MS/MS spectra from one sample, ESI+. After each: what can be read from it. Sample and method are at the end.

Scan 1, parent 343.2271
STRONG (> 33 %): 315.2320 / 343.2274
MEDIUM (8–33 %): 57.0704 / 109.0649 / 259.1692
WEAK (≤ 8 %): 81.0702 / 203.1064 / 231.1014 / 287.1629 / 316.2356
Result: Ion formula C22H31O3+; adduct and structure open. It comes off at 303 s.
Peaks:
343.2274: precursor
315.2320: C21H31O2+
259.1692: C17H23O2+
231.1014: C14H15O3+
203.1064: C13H15O2+
109.0649: C7H9O+
81.0702: C6H9+
57.0704: C4H9+

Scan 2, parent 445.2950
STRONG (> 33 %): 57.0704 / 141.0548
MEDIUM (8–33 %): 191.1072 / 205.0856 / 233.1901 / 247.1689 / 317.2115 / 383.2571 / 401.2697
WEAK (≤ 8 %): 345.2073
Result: Ion formula C27H41O5+; adduct and structure open. It comes off at 303 s.
Peaks:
401.2697: C25H37O4+
383.2571: C25H35O3+
345.2073: C21H29O4+
317.2115: C20H29O3+
247.1689: C16H23O2+
233.1901: C16H25O+
205.0856: C12H13O3+
191.1072: C12H15O2+
141.0548: C7H9O3+
57.0704: C4H9+

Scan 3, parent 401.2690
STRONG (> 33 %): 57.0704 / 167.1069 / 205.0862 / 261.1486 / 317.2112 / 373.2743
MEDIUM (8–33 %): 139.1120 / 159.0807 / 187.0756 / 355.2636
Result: Ion formula C25H37O4+; adduct and structure open. It comes off at 304 s.
Peaks:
373.2743: C24H37O3+
355.2636: C24H35O2+
317.2112: C20H29O3+
261.1486: C16H21O3+
205.0862: C12H13O3+
187.0756: C12H11O2+
167.1069: C10H15O2+
159.0807: C11H11O+
139.1120: C9H15O+
57.0704: C4H9+

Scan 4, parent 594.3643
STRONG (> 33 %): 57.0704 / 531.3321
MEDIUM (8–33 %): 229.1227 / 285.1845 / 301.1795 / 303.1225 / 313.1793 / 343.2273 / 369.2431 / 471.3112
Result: Likely formula C32H48O9 ([M+NH4]+, ion C32H52NO9+). It comes off at 305 s.
Peaks:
531.3321: C31H47O7+
471.3112: C29H43O5+
369.2431: C24H33O3+
343.2273: C22H31O3+
313.1793: C20H25O3+
303.1225: C17H19O5+
301.1795: C19H25O3+
285.1845: C19H25O2+
229.1227: C15H17O2+
57.0704: C4H9+

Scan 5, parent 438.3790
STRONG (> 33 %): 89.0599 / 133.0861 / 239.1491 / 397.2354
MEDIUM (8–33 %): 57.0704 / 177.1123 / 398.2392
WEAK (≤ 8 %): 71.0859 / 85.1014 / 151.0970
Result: Likely formula C23H48O6 ([M+NH4]+, ion C23H52NO6+). Likely class: Organooxygen compounds. It comes off at 307 s.
Peaks:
239.1491: C10H23O6+
151.0970: C6H15O4+
85.1014: C6H13+
71.0859: C5H11+
57.0704: C4H9+

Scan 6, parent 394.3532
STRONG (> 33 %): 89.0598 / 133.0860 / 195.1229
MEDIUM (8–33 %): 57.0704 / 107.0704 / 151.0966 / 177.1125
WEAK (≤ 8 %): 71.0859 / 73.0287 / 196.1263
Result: Likely formula C21H44O5 ([M+NH4]+, ion C21H48NO5+). It comes off at 308 s.
Peaks:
195.1229: C8H19O5+
151.0966: C6H15O4+
107.0704: C4H11O3+
73.0287: C3H5O2+
71.0859: C5H11+
57.0704: C4H9+
Ranked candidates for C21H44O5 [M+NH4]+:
2-[2-[2-(2-tridecoxyethoxy)ethoxy]ethoxy]ethanol, CCCCCCCCCCCCCOCCOCCOCCOCCO (0.30)
2-[2-[2-[2-(11-methyldodecoxy)ethoxy]ethoxy]ethoxy]ethanol, CC(C)CCCCCCCCCCOCCOCCOCCOCCO (0.05)
none of these (0.65)

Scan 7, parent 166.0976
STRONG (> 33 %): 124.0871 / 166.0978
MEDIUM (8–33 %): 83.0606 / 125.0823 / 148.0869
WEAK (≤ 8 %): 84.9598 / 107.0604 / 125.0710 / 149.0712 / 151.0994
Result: Likely formula C8H11N3O ([M+H]+, ion C8H12N3O+). It comes off at 308 s.
Peaks:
166.0978: precursor
149.0712: C8H9N2O+
148.0869: C8H10N3+
125.0710: C6H9N2O+
124.0871: C6H10N3+
107.0604: C6H7N2+
83.0606: C4H7N2+
Ranked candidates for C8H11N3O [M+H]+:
N-(2,5-dimethylpyrimidin-4-yl)acetamide, CC(=O)Nc1nc(C)ncc1C (in silico) (0.09)
CC(=O)Nc1cnc(C)nc1C (in silico) (0.04)
CC(=O)Nc1nc(C)cnc1C (in silico) (0.04)
none of these (0.83)

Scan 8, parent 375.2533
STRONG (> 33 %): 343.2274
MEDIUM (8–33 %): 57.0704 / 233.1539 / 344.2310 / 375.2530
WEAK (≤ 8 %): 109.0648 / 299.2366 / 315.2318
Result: Ion formula C23H35O4+; adduct and structure open. It comes off at 309 s.
Peaks:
375.2530: precursor
343.2274: C22H31O3+
315.2318: C21H31O2+
299.2366: C21H31O+
233.1539: C15H21O2+
57.0704: C4H9+

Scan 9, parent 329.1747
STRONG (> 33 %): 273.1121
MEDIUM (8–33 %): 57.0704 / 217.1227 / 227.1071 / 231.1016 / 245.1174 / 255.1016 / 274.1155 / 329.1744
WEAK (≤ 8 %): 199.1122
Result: Ion formula C20H25O4+; adduct and structure open. It comes off at 309 s.
Peaks:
329.1744: precursor
273.1121: C16H17O4+
255.1016: C16H15O3+
245.1174: C15H17O3+
231.1016: C14H15O3+
227.1071: C15H15O2+
217.1227: C14H17O2+
199.1122: C14H15O+
57.0704: C4H9+

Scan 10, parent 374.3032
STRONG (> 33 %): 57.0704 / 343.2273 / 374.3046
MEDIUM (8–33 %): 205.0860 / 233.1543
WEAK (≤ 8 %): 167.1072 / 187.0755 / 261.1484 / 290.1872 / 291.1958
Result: No annotation. It comes off at 310 s.

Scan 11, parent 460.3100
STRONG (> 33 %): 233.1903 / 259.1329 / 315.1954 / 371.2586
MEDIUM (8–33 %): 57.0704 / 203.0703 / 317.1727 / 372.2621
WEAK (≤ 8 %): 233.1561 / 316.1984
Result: Not annotated. It comes off at 313 s.

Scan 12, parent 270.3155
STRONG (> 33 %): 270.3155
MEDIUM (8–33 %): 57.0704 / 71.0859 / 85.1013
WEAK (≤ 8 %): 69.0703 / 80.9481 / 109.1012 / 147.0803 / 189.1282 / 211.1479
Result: Ion formula C18H40N+; adduct and structure open. It comes off at 313 s.
Peaks:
270.3155: precursor
85.1013: C6H13+
71.0859: C5H11+
69.0703: C5H9+
57.0704: C4H9+

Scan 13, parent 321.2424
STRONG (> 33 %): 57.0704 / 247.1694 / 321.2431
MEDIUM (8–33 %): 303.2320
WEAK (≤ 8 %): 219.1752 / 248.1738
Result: Ion formula C20H33O3+; adduct and structure open. It comes off at 315 s.
Peaks:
321.2431: precursor
303.2320: C20H31O2+
247.1694: C16H23O2+
219.1752: C15H23O+
57.0704: C4H9+

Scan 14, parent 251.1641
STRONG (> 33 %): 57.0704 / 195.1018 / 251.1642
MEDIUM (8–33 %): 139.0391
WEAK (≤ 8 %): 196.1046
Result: Likely formula C15H22O3 ([M+H]+, ion C15H23O3+). It comes off at 315 s.
Peaks:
251.1642: precursor
195.1018: C11H15O3+
139.0391: C7H7O3+
57.0704: C4H9+
Ranked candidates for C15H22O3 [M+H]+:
3,5-Di-Tert-Butyl-4-Hydroxybenzoic Acid, CC(C)(C)c1cc(C(=O)O)cc(C(C)(C)C)c1O (0.30)
none of these (0.70)

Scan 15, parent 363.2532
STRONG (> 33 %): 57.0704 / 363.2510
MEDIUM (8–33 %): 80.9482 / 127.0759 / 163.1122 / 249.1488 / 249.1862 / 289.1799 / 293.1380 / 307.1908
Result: Ion formula C22H35O4+; adduct and structure open. It comes off at 316 s.
Peaks:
363.2510: precursor
307.1908: C18H27O4+
289.1799: C18H25O3+
249.1862: C16H25O2+
249.1488: C15H21O3+
163.1122: C11H15O+
127.0759: C7H11O2+
57.0704: C4H9+

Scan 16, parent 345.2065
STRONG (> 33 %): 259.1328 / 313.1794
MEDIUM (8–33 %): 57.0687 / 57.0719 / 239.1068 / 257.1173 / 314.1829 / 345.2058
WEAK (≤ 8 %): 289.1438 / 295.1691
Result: Ion formula C21H29O4+; adduct and structure open. It comes off at 317 s.
Peaks:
345.2058: precursor
313.1794: C20H25O3+
295.1691: C20H23O2+
289.1438: C17H21O4+
259.1328: C16H19O3+
257.1173: C16H17O3+

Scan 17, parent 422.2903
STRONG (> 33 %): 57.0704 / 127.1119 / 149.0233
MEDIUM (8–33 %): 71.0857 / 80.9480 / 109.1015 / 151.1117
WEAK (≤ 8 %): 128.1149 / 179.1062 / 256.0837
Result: Ion formula C24H40NO5+; adduct and structure open. It comes off at 318 s.
Peaks:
179.1062: C11H15O2+
151.1117: C10H15O+
149.0233: C8H5O3+
127.1119: C8H15O+
109.1015: C8H13+
71.0857: C5H11+
57.0704: C4H9+
Ranked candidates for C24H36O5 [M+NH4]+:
CCCCC(CC)COC(=O)c1ccccc1C(=O)OCC(CC)CCC(C)=O (in silico) (0.11)
none of these (0.89)

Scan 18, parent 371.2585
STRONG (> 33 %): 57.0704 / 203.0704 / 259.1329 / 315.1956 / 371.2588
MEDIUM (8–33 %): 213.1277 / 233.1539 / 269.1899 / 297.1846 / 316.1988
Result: Ion formula C24H35O3+; adduct and structure open. It comes off at 319 s.
Peaks:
371.2588: precursor
315.1956: C20H27O3+
297.1846: C20H25O2+
269.1899: C19H25O+
259.1329: C16H19O3+
233.1539: C15H21O2+
213.1277: C15H17O+
203.0704: C12H11O3+
57.0704: C4H9+

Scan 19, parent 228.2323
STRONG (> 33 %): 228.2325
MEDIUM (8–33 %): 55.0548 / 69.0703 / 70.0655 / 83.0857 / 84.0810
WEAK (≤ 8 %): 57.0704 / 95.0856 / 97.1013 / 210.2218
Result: Ion formula C14H30NO+; adduct and structure open. It comes off at 322 s.
Peaks:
228.2325: precursor
210.2218: C14H28N+
97.1013: C7H13+
95.0856: C7H11+
84.0810: C5H10N+
83.0857: C6H11+
70.0655: C4H8N+
69.0703: C5H9+
57.0704: C4H9+
55.0548: C4H7+

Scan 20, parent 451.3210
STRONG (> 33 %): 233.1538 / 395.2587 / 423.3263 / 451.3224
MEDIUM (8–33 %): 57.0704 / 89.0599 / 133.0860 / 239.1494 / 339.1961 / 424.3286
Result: Likely formula C30H42O3 ([M+H]+, ion C30H43O3+). It comes off at 322 s.
Peaks:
451.3224: precursor
423.3263: C29H43O2+
395.2587: C26H35O3+
339.1961: C22H27O3+
233.1538: C15H21O2+
57.0704: C4H9+
Ranked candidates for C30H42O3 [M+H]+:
CC(C)(C)C1=CC(=CC(=O)c2cc(C(C)(C)C)c(O)c(C(C)(C)C)c2)C=C(C(C)(C)C)C1=O (0.39)
CC(C)(C)c1cc2c(c(C(C)(C)C)c1)OC(=O)C2c1cc(C(C)(C)C)c(O)c(C(C)(C)C)c1 (0.06)
CC(C)(C)c1cc2c(c(C(C)(C)C)c1)OC1OC2Oc2c1cc(C(C)(C)C)cc2C(C)(C)C (0.06)
none of these (0.49)

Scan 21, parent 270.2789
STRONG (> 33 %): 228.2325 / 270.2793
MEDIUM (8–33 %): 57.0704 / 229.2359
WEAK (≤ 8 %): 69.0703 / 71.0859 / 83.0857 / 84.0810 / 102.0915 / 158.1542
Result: Likely formula C17H35NO ([M+H]+, ion C17H36NO+). It comes off at 324 s.
Peaks:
270.2793: precursor
228.2325: C14H30NO+
158.1542: C9H20NO+
102.0915: C5H12NO+
84.0810: C5H10N+
83.0857: C6H11+
71.0859: C5H11+
69.0703: C5H9+
57.0704: C4H9+

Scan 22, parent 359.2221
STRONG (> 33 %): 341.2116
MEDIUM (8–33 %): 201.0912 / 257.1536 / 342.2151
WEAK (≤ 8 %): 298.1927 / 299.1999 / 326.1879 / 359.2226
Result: Likely formula C22H30O4 ([M+H]+, ion C22H31O4+). It comes off at 324 s.
Peaks:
359.2226: precursor
341.2116: C22H29O3+
299.1999: C20H27O2+
257.1536: C17H21O2+
201.0912: C13H13O2+
Ranked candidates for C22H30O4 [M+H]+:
delta(9)-Tetrahydrocannabinolic acid, CCCCCc1cc2c(c(O)c1C(=O)O)C1C=C(C)CCC1C(C)(C)O2 (0.44)
CCCCCc1cc2c(c(O)c1C(=O)O)C1C3C(CCC3(C)O2)C1(C)C (0.12)
CCCCCc1cc2c3c(c1C(=O)O)OC1(C)CCC(C3C1)C(C)(C)O2 (0.08)
Thca-b, CCCCCc1cc(O)c2c(c1C(=O)O)OC(C)(C)C1CCC(C)=CC21 (0.06)
CCCCc1cc2c(c(O)c1C(=O)O)C1(C)C=C(C)CCC1C(C)(C)O2 (0.06)
none of these (0.24)

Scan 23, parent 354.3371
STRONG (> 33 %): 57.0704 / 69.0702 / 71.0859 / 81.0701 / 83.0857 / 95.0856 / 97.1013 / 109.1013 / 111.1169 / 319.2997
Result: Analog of FA 22:1 amide; mass difference +15.9949, +O. That gives C22H43NO2 ([M+H]+). Most simply an extra oxygen (hydroxylated or oxidized form), position undetermined. The formula is firmer than the structure. It comes off at 326 s.
Peaks:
319.2997: C22H39O+
111.1169: C8H15+
109.1013: C8H13+
97.1013: C7H13+
95.0856: C7H11+
83.0857: C6H11+
81.0701: C6H9+
71.0859: C5H11+
69.0702: C5H9+
57.0704: C4H9+

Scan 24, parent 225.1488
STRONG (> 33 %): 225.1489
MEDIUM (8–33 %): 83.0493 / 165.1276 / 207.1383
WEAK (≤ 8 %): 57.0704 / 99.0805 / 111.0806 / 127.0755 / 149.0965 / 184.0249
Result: Ion formula C13H21O3+; adduct and structure open. It comes off at 326 s.
Peaks:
225.1489: precursor
207.1383: C13H19O2+
165.1276: C11H17O+
149.0965: C10H13O+
127.0755: C7H11O2+
111.0806: C7H11O+
99.0805: C6H11O+
83.0493: C5H7O+
57.0704: C4H9+

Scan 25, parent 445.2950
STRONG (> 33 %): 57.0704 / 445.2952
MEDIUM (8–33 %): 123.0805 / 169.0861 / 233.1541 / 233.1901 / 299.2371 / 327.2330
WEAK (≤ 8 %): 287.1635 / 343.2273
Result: Ion formula C27H41O5+; adduct and structure open. It comes off at 327 s.
Peaks:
445.2952: precursor
343.2273: C22H31O3+
327.2330: C22H31O2+
299.2371: C21H31O+
287.1635: C18H23O3+
233.1901: C16H25O+
233.1541: C15H21O2+
169.0861: C9H13O3+
123.0805: C8H11O+
57.0704: C4H9+

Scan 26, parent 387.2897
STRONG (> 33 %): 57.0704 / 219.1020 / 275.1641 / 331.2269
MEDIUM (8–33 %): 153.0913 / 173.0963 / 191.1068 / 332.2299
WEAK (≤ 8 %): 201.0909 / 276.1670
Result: Likely formula C25H38O3 ([M+H]+, ion C25H39O3+). It comes off at 327 s.
Peaks:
331.2269: C21H31O3+
275.1641: C17H23O3+
219.1020: C13H15O3+
201.0909: C13H13O2+
191.1068: C12H15O2+
173.0963: C12H13O+
153.0913: C9H13O2+
57.0704: C4H9+

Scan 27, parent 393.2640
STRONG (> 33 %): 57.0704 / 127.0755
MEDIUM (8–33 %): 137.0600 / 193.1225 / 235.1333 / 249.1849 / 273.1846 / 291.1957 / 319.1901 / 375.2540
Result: Ion formula C23H37O5+; adduct and structure open. It comes off at 328 s.
Peaks:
375.2540: C23H35O4+
319.1901: C19H27O4+
291.1957: C18H27O3+
273.1846: C18H25O2+
249.1849: C16H25O2+
235.1333: C14H19O3+
193.1225: C12H17O2+
137.0600: C8H9O2+
127.0755: C7H11O2+
57.0704: C4H9+

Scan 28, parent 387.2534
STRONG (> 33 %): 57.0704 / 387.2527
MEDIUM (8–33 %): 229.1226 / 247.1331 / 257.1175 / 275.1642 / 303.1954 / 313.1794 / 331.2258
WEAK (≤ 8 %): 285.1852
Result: Ion formula C24H35O4+; adduct and structure open. It comes off at 329 s.
Peaks:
387.2527: precursor
331.2258: C21H31O3+
313.1794: C20H25O3+
303.1954: C19H27O3+
285.1852: C19H25O2+
275.1642: C17H23O3+
257.1175: C16H17O3+
247.1331: C15H19O3+
229.1226: C15H17O2+
57.0704: C4H9+

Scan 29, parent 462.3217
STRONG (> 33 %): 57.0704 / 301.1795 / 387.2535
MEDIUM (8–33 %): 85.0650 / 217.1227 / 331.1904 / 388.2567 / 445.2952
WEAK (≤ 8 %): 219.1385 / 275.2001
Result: Ion formula C27H44NO5+; adduct and structure open. It comes off at 330 s.
Peaks:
445.2952: C27H41O5+
387.2535: C24H35O4+
331.1904: C20H27O4+
301.1795: C19H25O3+
275.2001: C18H27O2+
219.1385: C14H19O2+
217.1227: C14H17O2+
85.0650: C5H9O+
57.0704: C4H9+

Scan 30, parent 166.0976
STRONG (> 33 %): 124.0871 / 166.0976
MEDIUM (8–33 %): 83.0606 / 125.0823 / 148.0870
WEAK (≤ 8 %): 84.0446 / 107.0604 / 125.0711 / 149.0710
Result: Likely formula C8H11N3O ([M+H]+, ion C8H12N3O+). It comes off at 331 s.
Peaks:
166.0976: precursor
149.0710: C8H9N2O+
148.0870: C8H10N3+
125.0711: C6H9N2O+
124.0871: C6H10N3+
107.0604: C6H7N2+
84.0446: C4H6NO+
83.0606: C4H7N2+
Ranked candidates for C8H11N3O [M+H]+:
N-(2,5-dimethylpyrimidin-4-yl)acetamide, CC(=O)Nc1nc(C)ncc1C (in silico) (0.09)
CC(=O)Nc1cnc(C)nc1C (in silico) (0.04)
CC(=O)Nc1nc(C)cnc1C (in silico) (0.04)
none of these (0.83)

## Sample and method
Source given for the study: environmental samples
MS platform: Q Exactive
Preparation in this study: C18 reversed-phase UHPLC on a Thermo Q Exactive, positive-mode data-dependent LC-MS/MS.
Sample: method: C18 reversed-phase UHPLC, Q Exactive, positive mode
Study: EMP 500 Metabolomics
